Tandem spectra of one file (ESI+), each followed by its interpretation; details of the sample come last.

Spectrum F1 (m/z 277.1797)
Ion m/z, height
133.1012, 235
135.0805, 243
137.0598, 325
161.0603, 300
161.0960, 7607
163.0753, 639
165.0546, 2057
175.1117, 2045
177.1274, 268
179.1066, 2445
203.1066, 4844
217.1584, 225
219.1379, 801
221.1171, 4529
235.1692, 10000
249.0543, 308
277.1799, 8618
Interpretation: The ion is C17H25O3+. Confidence 1.00. It comes off at 10.4 min.
Peaks:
  277.1799: C17H25O3+ (precursor)
  235.1692: C15H23O2+ loss of C2H2O
  221.1171: C13H17O3+ loss of C4H8
  219.1379: C14H19O2+ loss of C3H6O
  203.1066: C13H15O2+ loss of C4H10O
  179.1066: C11H15O2+ loss of C6H10O
  175.1117: C12H15O+
  165.0546: C9H9O3+
  163.0753: C10H11O2+
  161.0960: C11H13O+

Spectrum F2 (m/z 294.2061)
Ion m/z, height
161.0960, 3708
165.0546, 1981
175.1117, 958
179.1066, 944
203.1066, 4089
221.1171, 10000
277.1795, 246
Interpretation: The ion is C17H28NO3+. Likely class: Benzene and substituted derivatives. Confidence 1.00. It comes off at 10.4 min.
Peaks:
  221.1171: C13H17O3+ loss of C4H11N
  179.1066: C11H15O2+
  175.1117: C12H15O+
  165.0546: C9H9O3+
  161.0960: C11H13O+

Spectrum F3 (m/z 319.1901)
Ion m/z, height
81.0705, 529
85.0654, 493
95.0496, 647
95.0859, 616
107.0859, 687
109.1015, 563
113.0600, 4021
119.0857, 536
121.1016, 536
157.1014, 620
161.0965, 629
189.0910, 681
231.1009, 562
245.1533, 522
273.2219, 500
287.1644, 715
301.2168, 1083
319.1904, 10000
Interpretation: The ion is C19H27O4+. Confidence 0.98. It comes off at 10.5 min.
Peaks:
  319.1904: C19H27O4+ (precursor)
  287.1644: C18H23O3+ loss of CH4O
  245.1533: C16H21O2+ loss of C3H6O2
  189.0910: C12H13O2+
  161.0965: C11H13O+
  157.1014: C12H13+
  121.1016: C9H13+
  119.0857: C9H11+
  113.0600: C6H9O2+
  109.1015: C8H13+
  107.0859: C8H11+
  95.0859: C7H11+
  95.0496: C6H7O+
  85.0654: C5H9O+
  81.0705: C6H9+

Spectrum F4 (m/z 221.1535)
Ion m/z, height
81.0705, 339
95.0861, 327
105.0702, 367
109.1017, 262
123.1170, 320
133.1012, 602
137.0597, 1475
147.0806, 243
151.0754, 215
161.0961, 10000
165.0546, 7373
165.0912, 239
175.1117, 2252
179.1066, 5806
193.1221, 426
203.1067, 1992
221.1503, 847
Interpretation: The ion is C14H21O2+. Confidence 1.00. It comes off at 10.5 min.
Peaks:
  193.1221: C12H17O2+ loss of C2H4
  179.1066: C11H15O2+ loss of C3H6
  175.1117: C12H15O+ loss of C2H6O
  161.0961: C11H13O+ loss of C3H8O
  137.0597: C8H9O2+ loss of C6H12
  133.1012: C10H13+ loss of C4H8O2

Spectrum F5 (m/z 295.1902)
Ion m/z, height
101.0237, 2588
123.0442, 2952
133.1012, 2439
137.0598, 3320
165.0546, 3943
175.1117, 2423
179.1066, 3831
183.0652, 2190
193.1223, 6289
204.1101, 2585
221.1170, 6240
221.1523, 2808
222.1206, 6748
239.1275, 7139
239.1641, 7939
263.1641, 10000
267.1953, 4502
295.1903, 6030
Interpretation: The ion is C17H27O4+. Confidence 1.00. It comes off at 10.5 min.
Peaks:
  295.1903: C17H27O4+ (precursor)
  267.1953: C16H27O3+ loss of CO
  263.1641: C16H23O3+ loss of CH4O
  239.1641: C14H23O3+ loss of C3H4O
  239.1275: C13H19O4+ loss of C4H8
  221.1170: C13H17O3+ loss of C4H10O
  193.1223: C12H17O2+
  183.0652: C9H11O4+
  179.1066: C11H15O2+
  175.1117: C12H15O+
  165.0546: C9H9O3+
  137.0598: C8H9O2+
  133.1012: C10H13+
  123.0442: C7H7O2+
  101.0237: C4H5O3+

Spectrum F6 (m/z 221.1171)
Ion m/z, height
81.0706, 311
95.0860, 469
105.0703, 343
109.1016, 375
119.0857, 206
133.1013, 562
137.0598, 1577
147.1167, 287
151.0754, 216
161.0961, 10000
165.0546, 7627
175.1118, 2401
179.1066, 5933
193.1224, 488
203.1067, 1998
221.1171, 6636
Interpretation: The ion is C13H17O3+. Confidence 1.00. It comes off at 10.5 min.
Peaks:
  221.1171: C13H17O3+ (precursor)
  203.1067: C13H15O2+ loss of H2O
  193.1224: C12H17O2+ loss of CO
  179.1066: C11H15O2+ loss of C2H2O
  175.1118: C12H15O+ loss of CH2O2
  165.0546: C9H9O3+ loss of C4H8
  161.0961: C11H13O+ loss of C2H4O2
  137.0598: C8H9O2+ loss of C5H8O
  133.1013: C10H13+ loss of C3H4O3
  95.0860: C7H11+

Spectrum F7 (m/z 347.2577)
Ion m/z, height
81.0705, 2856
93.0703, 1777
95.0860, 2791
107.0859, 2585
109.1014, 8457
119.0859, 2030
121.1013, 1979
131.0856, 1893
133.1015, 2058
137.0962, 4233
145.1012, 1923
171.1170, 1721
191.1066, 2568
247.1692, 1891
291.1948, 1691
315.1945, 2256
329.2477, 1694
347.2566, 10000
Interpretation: Unassigned. It comes off at 10.6 min.

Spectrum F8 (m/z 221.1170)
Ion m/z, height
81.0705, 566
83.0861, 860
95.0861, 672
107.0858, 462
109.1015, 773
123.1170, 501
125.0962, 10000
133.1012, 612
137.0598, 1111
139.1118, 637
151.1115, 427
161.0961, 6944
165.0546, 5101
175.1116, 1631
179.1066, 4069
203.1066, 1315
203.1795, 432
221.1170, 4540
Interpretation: The ion is C13H17O3+. Confidence 1.00. It comes off at 10.6 min.
Peaks:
  221.1170: C13H17O3+ (precursor)
  203.1066: C13H15O2+ loss of H2O
  179.1066: C11H15O2+ loss of C2H2O
  175.1116: C12H15O+ loss of CH2O2
  165.0546: C9H9O3+ loss of C4H8
  161.0961: C11H13O+ loss of C2H4O2
  151.1115: C10H15O+ loss of C3H2O2
  139.1118: C9H15O+ loss of C4H2O2
  137.0598: C8H9O2+ loss of C5H8O
  133.1012: C10H13+ loss of C3H4O3
  125.0962: C8H13O+ loss of C5H4O2
  123.1170: C9H15+ loss of C4H2O3
  109.1015: C8H13+
  107.0858: C8H11+
  95.0861: C7H11+
  83.0861: C6H11+
  81.0705: C6H9+

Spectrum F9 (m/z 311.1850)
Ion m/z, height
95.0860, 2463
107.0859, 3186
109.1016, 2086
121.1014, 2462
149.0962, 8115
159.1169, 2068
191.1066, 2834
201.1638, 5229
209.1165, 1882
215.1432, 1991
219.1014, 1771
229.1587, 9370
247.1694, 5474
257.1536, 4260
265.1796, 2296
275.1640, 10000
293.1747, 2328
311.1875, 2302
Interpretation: The ion is C17H27O5+. Confidence 1.00. It comes off at 10.6 min.
Peaks:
  311.1875: C17H27O5+ (precursor)
  293.1747: C17H25O4+ loss of H2O
  275.1640: C17H23O3+ loss of 2 H2O
  265.1796: C16H25O3+ loss of CH2O2
  257.1536: C17H21O2+ loss of 3 H2O
  247.1694: C16H23O2+ loss of CH2O2 + H2O
  229.1587: C16H21O+ loss of CH6O4
  215.1432: C15H19O+ loss of C2H8O4
  201.1638: C15H21+
  191.1066: C12H15O2+
  159.1169: C12H15+
  149.0962: C10H13O+
  121.1014: C9H13+
  109.1016: C8H13+
  107.0859: C8H11+
  95.0860: C7H11+

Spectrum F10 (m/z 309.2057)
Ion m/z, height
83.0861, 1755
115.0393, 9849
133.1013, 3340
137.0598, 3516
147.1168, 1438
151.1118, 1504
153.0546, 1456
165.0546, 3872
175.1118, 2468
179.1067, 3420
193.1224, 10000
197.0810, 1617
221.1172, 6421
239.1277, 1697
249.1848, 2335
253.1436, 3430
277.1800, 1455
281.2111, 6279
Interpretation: The ion is C18H29O4+. Confidence 1.00. It comes off at 10.6 min.
Peaks:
  281.2111: C17H29O3+ loss of CO
  277.1800: C17H25O3+ loss of CH4O
  253.1436: C14H21O4+ loss of C4H8
  249.1848: C16H25O2+ loss of C2H4O2
  239.1277: C13H19O4+ loss of C5H10
  221.1172: C13H17O3+ loss of C5H12O
  197.0810: C10H13O4+
  193.1224: C12H17O2+
  179.1067: C11H15O2+
  175.1118: C12H15O+
  165.0546: C9H9O3+
  153.0546: C8H9O3+
  151.1118: C10H15O+
  147.1168: C11H15+
  137.0598: C8H9O2+
  133.1013: C10H13+
  115.0393: C5H7O3+
  83.0861: C6H11+

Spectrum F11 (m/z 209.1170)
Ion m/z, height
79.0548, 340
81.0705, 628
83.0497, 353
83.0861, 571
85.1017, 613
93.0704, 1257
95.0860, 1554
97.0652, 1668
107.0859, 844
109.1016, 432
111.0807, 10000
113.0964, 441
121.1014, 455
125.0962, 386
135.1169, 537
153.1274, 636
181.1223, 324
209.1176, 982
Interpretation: The ion is C12H17O3+. Confidence 1.00. It comes off at 10.7 min.
Peaks:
  209.1176: C12H17O3+ (precursor)
  153.1274: C10H17O+ loss of C2O2
  135.1169: C10H15+ loss of C2H2O3
  121.1014: C9H13+ loss of C3H4O3
  113.0964: C7H13O+ loss of C5H4O2
  111.0807: C7H11O+ loss of C5H6O2
  109.1016: C8H13+
  107.0859: C8H11+
  97.0652: C6H9O+
  95.0860: C7H11+
  93.0704: C7H9+
  85.1017: C6H13+
  83.0861: C6H11+
  81.0705: C6H9+

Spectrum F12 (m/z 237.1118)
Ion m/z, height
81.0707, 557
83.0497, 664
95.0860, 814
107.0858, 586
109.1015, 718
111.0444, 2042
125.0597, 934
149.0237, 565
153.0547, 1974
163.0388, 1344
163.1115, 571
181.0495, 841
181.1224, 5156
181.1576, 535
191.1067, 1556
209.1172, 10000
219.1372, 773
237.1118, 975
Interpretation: The ion is C13H17O4+. Confidence 0.99. It comes off at 10.7 min.
Peaks:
  237.1118: C13H17O4+ (precursor)
  209.1172: C12H17O3+ loss of CO
  191.1067: C12H15O2+ loss of CH2O2
  181.1224: C11H17O2+ loss of C2O2
  181.0495: C9H9O4+ loss of C4H8
  163.1115: C11H15O+ loss of C2H2O3
  163.0388: C9H7O3+ loss of C4H10O
  153.0547: C8H9O3+ loss of C5H8O
  149.0237: C8H5O3+ loss of C5H12O
  125.0597: C7H9O2+
  111.0444: C6H7O2+
  109.1015: C8H13+
  107.0858: C8H11+
  95.0860: C7H11+
  83.0497: C5H7O+
  81.0707: C6H9+

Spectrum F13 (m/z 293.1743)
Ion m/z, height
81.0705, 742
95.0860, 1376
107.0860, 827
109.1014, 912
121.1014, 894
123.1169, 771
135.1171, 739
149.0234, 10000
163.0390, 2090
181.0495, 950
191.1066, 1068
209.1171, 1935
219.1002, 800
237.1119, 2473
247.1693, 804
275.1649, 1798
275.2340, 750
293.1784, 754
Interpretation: The ion is C17H25O4+. Likely class: Benzene and substituted derivatives. Confidence 1.00. It comes off at 10.7 min.
Peaks:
  293.1784: C17H25O4+ (precursor)
  275.1649: C17H23O3+ loss of H2O
  247.1693: C16H23O2+ loss of CH2O2
  237.1119: C13H17O4+ loss of C4H8
  209.1171: C12H17O3+ loss of C5H8O
  191.1066: C12H15O2+
  181.0495: C9H9O4+
  163.0390: C9H7O3+
  149.0234: C8H5O3+
  135.1171: C10H15+
  123.1169: C9H15+
  121.1014: C9H13+
  109.1014: C8H13+
  107.0860: C8H11+
  95.0860: C7H11+
  81.0705: C6H9+

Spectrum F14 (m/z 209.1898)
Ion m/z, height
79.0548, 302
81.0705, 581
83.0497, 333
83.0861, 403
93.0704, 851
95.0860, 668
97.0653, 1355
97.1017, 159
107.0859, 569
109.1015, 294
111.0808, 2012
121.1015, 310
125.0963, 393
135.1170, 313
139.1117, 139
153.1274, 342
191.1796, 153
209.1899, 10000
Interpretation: The ion is C14H25O+. Confidence 1.00. It comes off at 10.7 min.
Peaks:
  209.1899: C14H25O+ (precursor)
  191.1796: C14H23+ loss of H2O
  153.1274: C10H17O+ loss of C4H8
  139.1117: C9H15O+ loss of C5H10
  135.1170: C10H15+ loss of C4H10O
  125.0963: C8H13O+ loss of C6H12
  121.1015: C9H13+ loss of C5H12O
  111.0808: C7H11O+ loss of C7H14
  109.1015: C8H13+
  107.0859: C8H11+
  97.1017: C7H13+
  97.0653: C6H9O+
  95.0860: C7H11+
  93.0704: C7H9+
  83.0861: C6H11+
  83.0497: C5H7O+
  81.0705: C6H9+
  79.0548: C6H7+

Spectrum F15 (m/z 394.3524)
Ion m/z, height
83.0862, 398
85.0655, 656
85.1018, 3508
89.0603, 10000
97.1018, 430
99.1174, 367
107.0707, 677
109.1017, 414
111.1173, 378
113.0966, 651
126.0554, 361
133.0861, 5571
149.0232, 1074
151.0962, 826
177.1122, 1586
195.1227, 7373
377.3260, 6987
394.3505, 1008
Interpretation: C21H48NO5+; most likely C21H44O5 as [M+NH4]+. No structure assigned. Likely class: Organooxygen compounds. Confidence 0.97. It comes off at 10.9 min.
Candidates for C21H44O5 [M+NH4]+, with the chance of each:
  2-[2-[2-(2-tridecoxyethoxy)ethoxy]ethoxy]ethanol, CCCCCCCCCCCCCOCCOCCOCCOCCO (0.39)
  2-[2-[2-[2-(11-methyldodecoxy)ethoxy]ethoxy]ethoxy]ethanol, CC(C)CCCCCCCCCCOCCOCCOCCOCCO (0.11)
  CCCCCCCCCC(C)CCOCCOCCOCCOCCO (in silico) (0.03)
  something else (0.47)
Peaks:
  394.3505: C21H48NO5+ (precursor)
  377.3260: C21H45O5+ loss of NH3
  195.1227: C8H19O5+
  151.0962: C6H15O4+
  113.0966: C7H13O+
  109.1017: C8H13+
  107.0707: C4H11O3+
  97.1018: C7H13+
  85.1018: C6H13+
  85.0655: C5H9O+

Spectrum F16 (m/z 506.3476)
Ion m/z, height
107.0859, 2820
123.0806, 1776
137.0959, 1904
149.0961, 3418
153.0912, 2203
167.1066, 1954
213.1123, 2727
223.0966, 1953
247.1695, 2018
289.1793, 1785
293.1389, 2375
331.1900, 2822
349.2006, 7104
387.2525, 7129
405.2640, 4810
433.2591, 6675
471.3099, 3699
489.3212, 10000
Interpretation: C29H48NO6+; most likely C29H44O6 as [M+NH4]+. No structure assigned. Confidence 0.97. It comes off at 10.9 min.
Peaks:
  489.3212: C29H45O6+ loss of NH3
  433.2591: C25H37O6+ loss of C4H11N
  405.2640: C24H37O5+
  293.1389: C16H21O5+
  247.1695: C16H23O2+
  223.0966: C12H15O4+
  213.1123: C11H17O4+
  167.1066: C10H15O2+
  153.0912: C9H13O2+
  149.0961: C10H13O+
  137.0959: C9H13O+
  123.0806: C8H11O+
  107.0859: C8H11+

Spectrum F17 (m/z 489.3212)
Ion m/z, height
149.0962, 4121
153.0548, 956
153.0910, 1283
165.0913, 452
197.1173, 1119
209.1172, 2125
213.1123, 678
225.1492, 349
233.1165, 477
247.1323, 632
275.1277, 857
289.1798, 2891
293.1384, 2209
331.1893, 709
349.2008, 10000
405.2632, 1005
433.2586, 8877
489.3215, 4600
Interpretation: Best ion formula, uncertain: C29H45O6+. Confidence 0.84. It comes off at 10.9 min.
Peaks:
  489.3215: C29H45O6+ (precursor)
  433.2586: C25H37O6+ loss of C4H8
  405.2632: C24H37O5+ loss of C5H8O
  349.2008: C20H29O5+
  293.1384: C16H21O5+
  289.1798: C18H25O3+
  275.1277: C16H19O4+
  213.1123: C11H17O4+
  209.1172: C12H17O3+
  197.1173: C11H17O3+
  165.0913: C10H13O2+
  153.0910: C9H13O2+
  153.0548: C8H9O3+
  149.0962: C10H13O+

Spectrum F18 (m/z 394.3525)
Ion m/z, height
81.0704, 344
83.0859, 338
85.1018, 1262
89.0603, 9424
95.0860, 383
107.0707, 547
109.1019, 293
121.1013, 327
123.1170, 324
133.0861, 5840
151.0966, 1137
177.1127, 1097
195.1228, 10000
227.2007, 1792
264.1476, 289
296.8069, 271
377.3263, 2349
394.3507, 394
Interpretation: C21H48NO5+; most likely C21H44O5 as [M+NH4]+. No structure assigned. Likely class: Organooxygen compounds. Confidence 0.95. It comes off at 11.0 min.
Candidates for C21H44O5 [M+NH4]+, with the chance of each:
  2-[2-[2-(2-tridecoxyethoxy)ethoxy]ethoxy]ethanol, CCCCCCCCCCCCCOCCOCCOCCOCCO (0.13)
  2-[2-[2-(2-tridecan-7-yloxyethoxy)ethoxy]ethoxy]ethanol, CCCCCCC(CCCCCC)OCCOCCOCCOCCO (0.06)
  CCCCCCCCCCCC(C)OCCOCCOCCOCCO (in silico) (0.04)
  something else (0.77)
Peaks:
  394.3507: C21H48NO5+ (precursor)
  377.3263: C21H45O5+ loss of NH3
  195.1228: C8H19O5+
  151.0966: C6H15O4+
  107.0707: C4H11O3+
  85.1018: C6H13+

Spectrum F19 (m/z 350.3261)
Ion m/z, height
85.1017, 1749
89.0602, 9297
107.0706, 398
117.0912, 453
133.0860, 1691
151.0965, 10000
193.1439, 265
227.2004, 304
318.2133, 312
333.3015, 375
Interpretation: C19H44NO4+; most likely C19H40O4 as [M+NH4]+. No structure assigned. Likely class: Organooxygen compounds. Confidence 0.94. It comes off at 11.1 min.
Candidates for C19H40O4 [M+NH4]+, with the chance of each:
  2-[2-(2-tridecoxyethoxy)ethoxy]ethanol, CCCCCCCCCCCCCOCCOCCOCCO (0.54)
  2-[2-[2-(11-methyldodecoxy)ethoxy]ethoxy]ethanol, CC(C)CCCCCCCCCCOCCOCCOCCO (0.07)
  something else (0.39)
Peaks:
  151.0965: C6H15O4+
  117.0912: C6H13O2+
  85.1017: C6H13+

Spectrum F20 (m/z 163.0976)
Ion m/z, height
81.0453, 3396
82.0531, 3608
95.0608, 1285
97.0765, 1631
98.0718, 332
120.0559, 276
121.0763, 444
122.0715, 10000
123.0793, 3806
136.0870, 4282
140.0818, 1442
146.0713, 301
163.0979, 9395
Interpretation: The ion is C8H11N4+. Confidence 1.00. It comes off at 11.1 min.
Peaks:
  163.0979: C8H11N4+ (precursor)
  136.0870: C7H10N3+ loss of HCN
  123.0793: C6H9N3+•
  122.0715: C6H8N3+ loss of C2H3N
  121.0763: C7H9N2+ loss of CH2N2
  97.0765: C5H9N2+ loss of C3H2N2
  95.0608: C5H7N2+ loss of C3H4N2
  81.0453: C4H5N2+ loss of C4H6N2

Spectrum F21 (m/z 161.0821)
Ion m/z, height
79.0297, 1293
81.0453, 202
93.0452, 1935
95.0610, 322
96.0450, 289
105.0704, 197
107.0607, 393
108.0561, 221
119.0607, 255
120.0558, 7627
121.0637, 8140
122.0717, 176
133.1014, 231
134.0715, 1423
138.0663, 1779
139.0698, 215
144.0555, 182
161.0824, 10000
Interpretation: The ion is C8H9N4+. Confidence 1.00. It comes off at 11.1 min.
Peaks:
  161.0824: C8H9N4+ (precursor)
  134.0715: C7H8N3+ loss of HCN
  121.0637: C6H7N3+•
  120.0558: C6H6N3+ loss of C2H3N
  107.0607: C6H7N2+ loss of C2H2N2
  93.0452: C5H5N2+ loss of C3H4N2
  79.0297: C4H3N2+ loss of C4H6N2

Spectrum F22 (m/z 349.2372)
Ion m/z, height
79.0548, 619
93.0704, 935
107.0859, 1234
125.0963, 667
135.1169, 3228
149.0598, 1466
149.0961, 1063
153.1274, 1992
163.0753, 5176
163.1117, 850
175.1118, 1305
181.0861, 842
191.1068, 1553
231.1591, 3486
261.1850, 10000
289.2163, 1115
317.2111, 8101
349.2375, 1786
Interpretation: C21H33O4+; most likely C21H32O4 as [M+H]+. No structure assigned. Confidence 0.90. It comes off at 11.1 min.
Peaks:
  349.2375: C21H33O4+ (precursor)
  317.2111: C20H29O3+ loss of CH4O
  289.2163: C19H29O2+ loss of C2H4O2
  261.1850: C17H25O2+ loss of C4H8O2
  231.1591: C12H23O4+
  191.1068: C12H15O2+
  181.0861: C10H13O3+
  175.1118: C12H15O+
  163.1117: C11H15O+
  163.0753: C10H11O2+
  153.1274: C10H17O+
  149.0961: C10H13O+
  149.0598: C9H9O2+
  135.1169: C10H15+
  125.0963: C8H13O+
  107.0859: C8H11+
  93.0704: C7H9+
  79.0548: C6H7+

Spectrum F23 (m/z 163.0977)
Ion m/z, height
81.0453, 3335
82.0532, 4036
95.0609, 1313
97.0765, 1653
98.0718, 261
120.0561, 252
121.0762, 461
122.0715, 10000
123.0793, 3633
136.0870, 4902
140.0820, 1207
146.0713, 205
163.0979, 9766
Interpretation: The ion is C8H11N4+. Confidence 1.00. It comes off at 11.2 min.
Peaks:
  163.0979: C8H11N4+ (precursor)
  136.0870: C7H10N3+ loss of HCN
  123.0793: C6H9N3+•
  122.0715: C6H8N3+ loss of C2H3N
  121.0762: C7H9N2+ loss of CH2N2
  97.0765: C5H9N2+ loss of C3H2N2
  95.0609: C5H7N2+ loss of C3H4N2
  81.0453: C4H5N2+ loss of C4H6N2

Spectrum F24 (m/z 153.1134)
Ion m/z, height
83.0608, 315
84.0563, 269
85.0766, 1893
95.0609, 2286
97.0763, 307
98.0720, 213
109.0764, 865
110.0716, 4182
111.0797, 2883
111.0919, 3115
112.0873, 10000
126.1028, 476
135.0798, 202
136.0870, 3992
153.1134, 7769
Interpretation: The ion is C7H13N4+. Confidence 1.00. It comes off at 11.2 min.
Peaks:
  153.1134: C7H13N4+ (precursor)
  136.0870: C7H10N3+ loss of NH3
  126.1028: C6H12N3+ loss of HCN
  112.0873: C5H10N3+ loss of C2H3N
  111.0919: C6H11N2+ loss of CH2N2
  110.0716: C5H8N3+ loss of C2H5N
  109.0764: C6H9N2+ loss of CH4N2
  95.0609: C5H7N2+ loss of C2H6N2
  85.0766: C4H9N2+ loss of C3H4N2

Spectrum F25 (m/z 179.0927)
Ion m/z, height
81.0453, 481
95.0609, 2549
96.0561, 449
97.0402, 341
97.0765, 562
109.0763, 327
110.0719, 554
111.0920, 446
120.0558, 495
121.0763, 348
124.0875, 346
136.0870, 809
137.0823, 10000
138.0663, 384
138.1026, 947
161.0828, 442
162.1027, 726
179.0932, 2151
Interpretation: The ion is C8H11N4O+. Confidence 1.00. It comes off at 11.2 min.
Peaks:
  179.0932: C8H11N4O+ (precursor)
  161.0828: C8H9N4+ loss of H2O
  137.0823: C6H9N4+ loss of C2H2O
  136.0870: C7H10N3+ loss of HNCO
  120.0558: C6H6N3+ loss of C2H5NO
  111.0920: C6H11N2+ loss of C2N2O
  110.0719: C5H8N3+ loss of C3H3NO
  97.0765: C5H9N2+ loss of C3H2N2O
  96.0561: C4H6N3+ loss of C4H5NO
  95.0609: C5H7N2+ loss of C3H4N2O
  81.0453: C4H5N2+ loss of C4H6N2O

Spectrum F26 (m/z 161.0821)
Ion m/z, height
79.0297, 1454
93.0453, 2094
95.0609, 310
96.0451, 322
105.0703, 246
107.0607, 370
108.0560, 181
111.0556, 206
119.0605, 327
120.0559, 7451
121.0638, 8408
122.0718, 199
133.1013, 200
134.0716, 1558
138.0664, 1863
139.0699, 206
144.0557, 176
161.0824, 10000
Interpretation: The ion is C8H9N4+. Confidence 1.00. It comes off at 11.2 min.
Peaks:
  161.0824: C8H9N4+ (precursor)
  134.0716: C7H8N3+ loss of HCN
  121.0638: C6H7N3+•
  120.0559: C6H6N3+ loss of C2H3N
  107.0607: C6H7N2+ loss of C2H2N2
  93.0453: C5H5N2+ loss of C3H4N2
  79.0297: C4H3N2+ loss of C4H6N2

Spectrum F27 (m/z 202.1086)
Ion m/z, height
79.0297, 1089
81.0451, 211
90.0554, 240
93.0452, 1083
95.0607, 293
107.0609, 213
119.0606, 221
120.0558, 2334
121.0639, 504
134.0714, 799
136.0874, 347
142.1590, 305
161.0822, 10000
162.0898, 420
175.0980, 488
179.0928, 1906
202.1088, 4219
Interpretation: The ion is C10H12N5+. Confidence 0.99. It comes off at 11.2 min.
Peaks:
  202.1088: C10H12N5+ (precursor)
  175.0980: C9H11N4+ loss of HCN
  161.0822: C8H9N4+ loss of C2H3N
  134.0714: C7H8N3+ loss of C3H4N2
  120.0558: C6H6N3+ loss of C4H6N2
  93.0452: C5H5N2+
  79.0297: C4H3N2+

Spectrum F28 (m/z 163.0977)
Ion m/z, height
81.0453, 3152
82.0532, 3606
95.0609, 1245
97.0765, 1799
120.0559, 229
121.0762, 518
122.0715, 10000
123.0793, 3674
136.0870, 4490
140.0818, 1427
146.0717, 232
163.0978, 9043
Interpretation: The ion is C8H11N4+. Confidence 1.00. It comes off at 11.2 min.
Peaks:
  163.0978: C8H11N4+ (precursor)
  136.0870: C7H10N3+ loss of HCN
  123.0793: C6H9N3+•
  122.0715: C6H8N3+ loss of C2H3N
  121.0762: C7H9N2+ loss of CH2N2
  97.0765: C5H9N2+ loss of C3H2N2
  95.0609: C5H7N2+ loss of C3H4N2
  81.0453: C4H5N2+ loss of C4H6N2

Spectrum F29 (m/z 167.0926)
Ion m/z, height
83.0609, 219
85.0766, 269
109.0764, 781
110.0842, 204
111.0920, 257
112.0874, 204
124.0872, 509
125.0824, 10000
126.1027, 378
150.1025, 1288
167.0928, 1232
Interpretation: C7H11N4O+; most likely C7H10N4O as [M+H]+. No structure assigned. Likely class: Organonitrogen compounds. Confidence 0.94. It comes off at 11.2 min.
Candidates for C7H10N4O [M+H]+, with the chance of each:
  CC(=O)Nc1nc(C)nc(C)n1 (in silico) (0.06)
  CC(=O)Nc1nnc(C)c(C)n1 (in silico) (0.05)
  N-[6-(methylamino)pyrimidin-4-yl]acetamide, CNc1cc(NC(C)=O)ncn1 (0.04)
  something else (0.85)
Peaks:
  167.0928: C7H11N4O+ (precursor)
  125.0824: C5H9N4+ loss of C2H2O
  124.0872: C6H10N3+ loss of HNCO
  109.0764: C6H9N2+ loss of CH2N2O

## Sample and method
Source given for the study: environmental samples
Mass spectrometer: Q Exactive
Preparation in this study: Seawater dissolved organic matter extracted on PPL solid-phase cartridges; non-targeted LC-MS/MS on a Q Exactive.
Extract: PPL solid-phase extraction
Material: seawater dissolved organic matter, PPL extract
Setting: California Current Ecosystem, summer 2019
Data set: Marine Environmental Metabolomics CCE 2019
